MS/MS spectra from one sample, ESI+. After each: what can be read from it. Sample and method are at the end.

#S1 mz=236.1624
strong (>30%): 150.1273 [C10H16N+ (loss of C4H6O2)]
medium (5-30%): 105.0334 [C7H5O+] 107.0736 151.1298 192.1367 [C12H18NO+ (loss of C2H4O)] 236.1604
What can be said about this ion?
Ion formula C14H22NO2+; adduct and structure open. Estimated probability 0.92. tR 3.0 min.

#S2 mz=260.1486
strong (>30%): 160.0606 [C7H6N5+ (*c1cnc2c3[nH]cnc3ncn12)] 172.0605 [C8H6N5+ (loss of C5H12O)] 260.1495 [C13H18N5O+ (precursor)]
medium (5-30%): 123.0798 [C8H11O+] 151.1114 [C10H15O+] 173.0669 186.0753 188.0558 [C8H6N5O+ (*C(O)c1cnc2c3[nH]cnc3ncn12)] 189.0651 242.1386 [C13H16N5+ (loss of H2O)]
weak (<5%): 95.0856 [C7H11+] 105.0320 107.0848 109.1010 [C8H13+] 111.0807 119.0382 125.0929 131.0863 133.1006 [C10H13+] 143.1045 145.0507 [C7H5N4+] 149.1317 152.1135 161.0609 178.9978 190.0688 191.1377 200.0852 209.1536 212.0874 215.0191
Best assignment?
1,N6-Hydroxy-epoxyoctenal-adenine, CCCCCC(O)c1cnc2c3[nH]cnc3ncn12; C13H17N5O, [M+H]+. No standard was run. Class: Imidazopyrimidines. Estimated probability 0.95. tR 3.4 min.
Possible structures for C13H17N5O [M+H]+ (probability): 95% 1,N6-Hydroxy-epoxyoctenal-adenine, CCCCCC(O)c1cnc2c3[nH]cnc3ncn12 | 5% not listed

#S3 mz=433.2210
strong (>30%): 107.0490 [C7H7O+] 131.0479 [C9H7O+] 147.0805 [C10H11O+] 307.1690 [C21H23O2+]
medium (5-30%): 108.0514 121.0649 [C8H9O+] 132.0518 133.0623 145.0641 [C10H9O+] 149.0585 [C9H9O2+] 157.0652 [C11H9O+] 159.0804 [C11H11O+] 171.0803 [C12H11O+] 173.0599 [C11H9O2+] 173.0961 [C12H13O+] 185.0542 185.0948 [C13H13O+] 187.0745 187.1128 [C13H15O+] 189.1244 191.0714 203.0697 [C12H11O3+] 204.0693 213.1247 215.0240 233.0747 239.0855 249.1441 308.1721 349.1799 [C23H25O3+ (loss of CH8O4)] 361.1810 362.1848 431.2024
weak (<5%): 143.0835 189.0965 228.1097
What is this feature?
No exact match. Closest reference: 2-[1,7-bis(4-hydroxyphenyl)heptan-3-yloxy]-6-(hydroxymethyl)oxane-3,4,5-triol, OCC1OC(OC(CCCCc2ccc(O)cc2)CCc2ccc(O)cc2)C(O)C(O)C1O ([M+H]+ 463.2326), shifted by -30.0106 (-CH2O). (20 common, 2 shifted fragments) That gives C24H32O7 ([M+H]+). The formula is firmer than the structure. tR 4.1 min.

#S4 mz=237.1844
strong (>30%): 105.0331 [C7H5O+]
medium (5-30%): 138.1277 163.0751 235.1825
weak (<5%): 77.0382 79.0527 95.0497 106.0362 107.0858 [C8H11+] 190.1586
Best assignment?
C15H25O2+; most likely C15H24O2 as [M+H]+. No structure assigned. Estimated probability 0.91. tR 5.2 min.

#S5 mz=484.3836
strong (>30%): 89.0594 [C4H9O2+] 133.0857 [C6H13O3+] 149.0637 151.1116 [C10H15O+] 177.1135 [C8H17O4+] 253.1435 [C14H21O4+] 391.0891 467.3590 [C24H51O8+ (loss of NH3)]
Which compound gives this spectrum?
C24H54NO8+; most likely C24H50O8 as [M+NH4]+. No structure assigned. Class: Organooxygen compounds. Estimated probability 0.92. tR 6.4 min.
Possible structures for C24H50O8 [M+NH4]+ (probability): 45% CCCCCCCCCCOCCOCCOCCOCCOCCOCCOCCO | 55% not listed

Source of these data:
Source: Homo sapiens
Mass spectrometer: maXis
Preparation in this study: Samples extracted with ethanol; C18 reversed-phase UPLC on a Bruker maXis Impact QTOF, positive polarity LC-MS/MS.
Sample metadata: material: skin swab; method: C18 RP-UPLC maXis Impact positive mode; clinical group: healthy late preterm infant
Accession: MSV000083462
